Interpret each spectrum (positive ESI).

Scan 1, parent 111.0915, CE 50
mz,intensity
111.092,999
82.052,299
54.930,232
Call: Composition C6H11N2+; not identified further. Another ion of the same compound would help confirm this. RT = 17.4 min

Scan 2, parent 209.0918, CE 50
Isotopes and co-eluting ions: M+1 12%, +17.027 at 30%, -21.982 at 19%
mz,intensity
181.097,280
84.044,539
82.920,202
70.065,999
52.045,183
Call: Composition C10H13N2O3+; not identified further. Likely class: Carboxylic acids and derivatives. RT = 17.4 min.
Assigned peaks: m/z 70.065 C4H8N+; m/z 84.044 C4H6NO+; m/z 181.097 C9H13N2O2+ (loss of CO)

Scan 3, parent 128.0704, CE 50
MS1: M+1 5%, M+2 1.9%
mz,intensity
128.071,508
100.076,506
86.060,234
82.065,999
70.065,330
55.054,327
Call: Ion C6H10NO2+, likely [M+H]+ of C6H9NO2; structure open. RT = 17.4 min.
Assigned peaks: m/z 55.054 C4H7+ (loss of C2H3NO2); m/z 70.065 C4H8N+ (loss of C2H2O2); m/z 82.065 C5H8N+ (loss of CH2O2); m/z 86.060 C4H8NO+ (loss of C2H2O); m/z 100.076 C5H10NO+ (loss of CO); m/z 128.071 precursor

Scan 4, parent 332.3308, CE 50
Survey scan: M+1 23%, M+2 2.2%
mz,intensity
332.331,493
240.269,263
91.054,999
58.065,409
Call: [M]+ of C23H42N: Benzyl-dimethyl-tetradecylammonium, CCCCCCCCCCCCCC[N+](C)(C)Cc1ccccc1, or an isomer much like it. RT = 17.4 min.
Chance of each structure for C23H42N [M]+: Benzyl-dimethyl-tetradecylammonium, CCCCCCCCCCCCCC[N+](C)(C)Cc1ccccc1 0.97; none of these 0.03
Assigned peaks: m/z 58.065 C3H8N+; m/z 91.054 C7H7+; m/z 240.269 C16H34N+ (loss of C7H8); m/z 332.331 precursor

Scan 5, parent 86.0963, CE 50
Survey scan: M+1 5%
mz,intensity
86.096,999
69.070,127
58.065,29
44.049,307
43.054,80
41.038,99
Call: Composition C5H12N+; not identified further. RT = 17.4 min.
Assigned peaks: m/z 41.038 C3H5+ (loss of C2H7N); m/z 43.054 C3H7+ (loss of C2H5N); m/z 44.049 C2H6N+ (loss of C3H6); m/z 58.065 C3H8N+ (loss of C2H4); m/z 69.070 C5H9+ (loss of NH3); m/z 86.096 precursor

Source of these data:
Instrument: Thermo Orbitrap Exploris 240
Sample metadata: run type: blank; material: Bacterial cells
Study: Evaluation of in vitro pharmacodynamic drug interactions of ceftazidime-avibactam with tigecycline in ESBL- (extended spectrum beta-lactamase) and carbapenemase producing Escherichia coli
